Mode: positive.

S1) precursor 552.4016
552.401 (53)[C28H59NO7P+ (precursor)] 211.147 (9)[C16H19+] 196.122 (7) 184.073 (100) 173.134 (5) 124.999 (11)[C2H6O4P+] 119.085 (6)[C9H11+] 104.107 (44)[C5H14NO+] 86.096 (13)[C5H12N+]
Annotation: Level 3: LPC 20:0 | C28H58NO7P | [M+H]+. Branching and the place of the chain on the backbone are not determined. Retention 15.6 min.

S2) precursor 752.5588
752.556 (53)[C43H79NO7P+ (precursor)] 611.538 (13)[C41H71O3+] 392.292 (26) 361.273 (45)[C23H37O3+] 294.315 (11)[C20H40N+] 203.178 (8)[C15H23+] 184.073 (100) 168.078 (16)[C5H15NO3P+] 145.101 (5)[C11H13+] 133.101 (6)[C10H13+] 119.085 (10)[C9H11+] 109.101 (7)[C8H13+] 105.070 (6)[C8H9+] 95.086 (13)[C7H11+] 81.069 (11)[C6H9+]
Annotation: Ion formula C43H79NO7P+; adduct and structure open. Class: Glycerophospholipids. Confidence 1.00. Retention 15.7 min.

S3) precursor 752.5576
752.556 (59)[C43H79NO7P+ (precursor)] 611.537 (13)[C41H71O3+] 392.292 (34) 361.273 (53)[C23H37O3+] 294.316 (15)[C20H40N+] 184.073 (100) 145.101 (5)[C11H13+] 133.101 (11)[C10H13+] 129.055 (7) 119.085 (12)[C9H11+] 107.086 (10)[C8H11+] 95.085 (15)[C7H11+] 91.054 (14)[C7H7+] 81.070 (11)[C6H9+]
Annotation: Ion formula C43H79NO7P+; adduct and structure open. Class: Glycerophospholipids. Confidence 1.00. Retention 15.9 min.

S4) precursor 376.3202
376.320 (100)[C24H42NO2+ (precursor)] 304.300 (24)[C21H38N+ (loss of C3H4O2)] 140.071 (11)[C7H10NO2+] 134.096 (24)[C9H12N+] 120.080 (13)[C8H10N+] 105.070 (4)[C8H9+] 94.065 (19)[C6H8N+]
Annotation: Ion formula C24H42NO2+; adduct and structure open. Confidence 0.95. Retention 16.1 min.
Chance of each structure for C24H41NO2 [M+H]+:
  ethyl 4-(pentadecylamino)benzoate, CCCCCCCCCCCCCCCNc1ccc(C(=O)OCC)cc1, p=9%
  CCCCCCCCCCCCCCCc1ccc(NC(=O)C(C)O)cc1 (in silico), p=3%
  other, p=88%

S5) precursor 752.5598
752.555 (56)[C43H79NO7P+ (precursor)] 611.538 (11)[C41H71O3+] 392.291 (33) 361.273 (52)[C23H37O3+] 294.316 (10)[C20H40N+] 184.073 (100) 168.079 (18) 133.101 (8)[C10H13+] 129.055 (5)[C6H9O3+] 119.085 (12)[C9H11+] 105.070 (7)[C8H9+] 93.070 (12)[C7H9+] 81.070 (8)[C6H9+]
Annotation: Ion formula C43H79NO7P+; adduct and structure open. Confidence 1.00. Retention 16.2 min.

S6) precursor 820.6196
820.620 (18)[C48H87NO7P+ (precursor)] 277.180 (13)[C17H25O3+] 184.073 (100) 137.059 (4) 86.096 (4)[C5H12N+]
Annotation: Level 3: PC O-40:6 | C48H86NO7P | [M+H]+. Retention 16.6 min.

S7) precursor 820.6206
820.620 (16)[C48H87NO7P+ (precursor)] 277.180 (12)[C17H25O3+] 184.073 (100) 137.060 (3) 86.097 (3)
Annotation: Level 3: PC O-40:6 | C48H86NO7P | [M+H]+. Retention 16.6 min.

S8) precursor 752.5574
752.557 (51)[C43H79NO7P+ (precursor)] 611.539 (12)[C41H71O3+] 392.293 (30) 361.274 (56)[C23H37O3+] 294.316 (11)[C20H40N+] 203.180 (14) 184.073 (100) 168.078 (27)[C5H15NO3P+] 157.101 (5)[C12H13+] 133.101 (10)[C10H13+] 129.055 (7)[C6H9O3+] 123.116 (4) 119.085 (18)[C9H11+] 107.085 (13)[C8H11+] 95.085 (22)[C7H11+] 81.070 (15)[C6H9+] 67.054 (5)[C5H7+]
Annotation: Ion formula C43H79NO7P+; adduct and structure open. Class: Glycerophospholipids. Confidence 1.00. Retention 16.6 min.

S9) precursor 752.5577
752.559 (71)[C43H79NO7P+ (precursor)] 611.538 (16)[C41H71O3+] 392.292 (39) 361.274 (69)[C23H37O3+] 294.315 (16)[C20H40N+] 184.074 (100) 147.116 (5)[C11H15+] 133.102 (9)[C10H13+] 129.054 (7)[C6H9O3+] 119.086 (12)[C9H11+] 107.086 (11)[C8H11+] 95.085 (14)[C7H11+] 81.070 (13)[C6H9+]
Annotation: Ion formula C43H79NO7P+; adduct and structure open. Class: Glycerophospholipids. Confidence 1.00. Retention 16.7 min.

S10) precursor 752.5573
752.557 (73)[C43H79NO7P+ (precursor)] 611.539 (14)[C41H71O3+] 392.292 (39) 361.273 (66)[C23H37O3+] 203.179 (11)[C15H23+] 184.073 (100) 147.117 (4)[C11H15+] 133.101 (8)[C10H13+] 119.086 (11)[C9H11+] 105.070 (12)[C8H9+] 95.085 (15)[C7H11+] 81.070 (13)[C6H9+]
Annotation: Ion formula C43H79NO7P+; adduct and structure open. Class: Glycerophospholipids. Confidence 1.00. Retention 16.7 min.

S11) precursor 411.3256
411.325 (82)[C28H43O2+ (precursor)] 393.315 (24)[C28H41O+ (loss of H2O)] 191.106 (89)[C12H15O2+] 175.111 (24)[C12H15O+] 173.096 (100)[C12H13O+] 145.101 (7)[C11H13+] 107.086 (5)[C8H11+] 81.070 (4)
Annotation: Ion formula C28H43O2+; adduct and structure open. Class: Steroids and steroid derivatives. Confidence 1.00. Retention 16.9 min.

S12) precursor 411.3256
411.325 (81)[C28H43O2+ (precursor)] 393.313 (24)[C28H41O+ (loss of H2O)] 213.126 (5)[C15H17O+] 191.106 (87)[C12H15O2+] 175.111 (24)[C12H15O+] 173.096 (100)[C12H13O+] 145.101 (8)[C11H13+] 107.085 (4)[C8H11+] 69.070 (5)[C5H9+]
Annotation: Ion formula C28H43O2+; adduct and structure open. Class: Steroids and steroid derivatives. Confidence 1.00. Retention 16.9 min.

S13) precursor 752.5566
752.557 (71)[C43H79NO7P+ (precursor)] 611.539 (18)[C41H71O3+] 392.293 (42) 361.273 (70)[C23H37O3+] 307.300 (11)[C21H39O+] 294.316 (15)[C20H40N+] 203.179 (11)[C15H23+] 184.073 (100) 168.078 (26)[C5H15NO3P+] 147.117 (5)[C11H15+] 133.101 (12)[C10H13+] 129.054 (7)[C6H9O3+] 121.101 (13)[C9H13+] 109.101 (10)[C8H13+] 95.086 (16)[C7H11+] 81.070 (12)[C6H9+]
Annotation: Ion formula C43H79NO7P+; adduct and structure open. Confidence 1.00. Retention 16.9 min.

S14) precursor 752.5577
752.556 (64)[C43H79NO7P+ (precursor)] 611.537 (15)[C41H71O3+] 392.291 (44) 361.273 (71)[C23H37O3+] 307.300 (9)[C21H39O+] 294.316 (16)[C20H40N+] 203.180 (13)[C15H23+] 184.073 (100) 168.078 (23)[C5H15NO3P+] 159.118 (3) 133.102 (8)[C10H13+] 129.055 (8)[C6H9O3+] 123.117 (3) 119.085 (13)[C9H11+] 105.070 (9)[C8H9+] 95.085 (15)[C7H11+] 91.054 (13)[C7H7+] 81.070 (12)[C6H9+]
Annotation: Ion formula C43H79NO7P+; adduct and structure open. Class: Glycerophospholipids. Confidence 1.00. Retention 17.0 min.

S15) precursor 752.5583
752.556 (55)[C43H79NO7P+ (precursor)] 611.536 (12)[C41H71O3+] 484.280 (7)[C25H43NO6P+] 392.291 (33)[C20H43NO4P+] 361.273 (52)[C23H37O3+] 307.299 (11)[C21H39O+] 294.315 (13)[C20H40N+] 203.180 (9)[C15H23+] 184.073 (100) 168.078 (22)[C5H15NO3P+] 161.132 (3) 157.101 (3) 147.116 (4)[C11H15+] 133.101 (9)[C10H13+] 129.054 (10)[C6H9O3+] 123.117 (3) 119.085 (15)[C9H11+] 107.085 (13)[C8H11+] 95.085 (17)[C7H11+] 91.054 (14)[C7H7+] 81.070 (13)[C6H9+] 67.054 (5)[C5H7+]
Annotation: Ion formula C43H79NO7P+; adduct and structure open. Class: Glycerophospholipids. Confidence 1.00. Retention 17.2 min.

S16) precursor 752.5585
752.556 (51)[C43H79NO7P+ (precursor)] 611.538 (11)[C41H71O3+] 392.291 (29) 361.273 (53)[C23H37O3+] 307.301 (8)[C21H39O+] 294.315 (14)[C20H40N+] 203.179 (11)[C15H23+] 184.073 (100) 168.078 (21)[C5H15NO3P+] 161.132 (4)[C12H17+] 157.100 (4) 147.116 (5)[C11H15+] 135.117 (7)[C10H15+] 133.101 (11)[C10H13+] 129.054 (8)[C6H9O3+] 123.117 (4) 119.085 (14)[C9H11+] 105.070 (11)[C8H9+] 95.085 (17)[C7H11+] 81.070 (13)[C6H9+]
Annotation: Ion formula C43H79NO7P+; adduct and structure open. Class: Glycerophospholipids. Confidence 1.00. Retention 17.2 min.

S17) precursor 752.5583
752.556 (64)[C43H79NO7P+ (precursor)] 611.538 (16)[C41H71O3+] 392.292 (38) 361.273 (65)[C23H37O3+] 307.299 (11)[C21H39O+] 294.315 (14)[C20H40N+] 203.180 (8)[C15H23+] 184.073 (100) 168.078 (22)[C5H15NO3P+] 157.102 (3) 145.101 (5)[C11H13+] 133.101 (10)[C10H13+] 129.055 (8)[C6H9O3+] 119.086 (16)[C9H11+] 107.086 (10)[C8H11+] 95.085 (14)[C7H11+] 81.070 (12)[C6H9+] 67.055 (4)[C5H7+]
Annotation: Ion formula C43H79NO7P+; adduct and structure open. Class: Glycerophospholipids. Confidence 1.00. Retention 17.2 min.

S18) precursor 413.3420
413.340 (68)[C28H45O2+ (precursor)] 395.330 (21)[C28H43O+ (loss of H2O)] 227.143 (6)[C16H19O+] 213.128 (6) 191.107 (87)[C12H15O2+] 175.111 (26)[C12H15O+] 173.096 (100)[C12H13O+] 95.086 (5)[C7H11+]
Annotation: Likely formula C28H44O2 ([M+H]+, ion C28H45O2+). Class: Steroids and steroid derivatives. Confidence 0.98. Retention 17.2 min.
Chance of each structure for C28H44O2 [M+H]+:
  CC(C)C(C)CCC(C)C1CCC2C3=C(CCC21C)C1(C)CCC(O)CC1=CC3=O (in silico), p=20%
  other, p=80%

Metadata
Sample origin: Orbicella faveolata
Mass spectrometer: impact II
Preparation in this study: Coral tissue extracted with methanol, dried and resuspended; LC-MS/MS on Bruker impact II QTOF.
This injection: time: Fall; material: coral tissue extract
Project: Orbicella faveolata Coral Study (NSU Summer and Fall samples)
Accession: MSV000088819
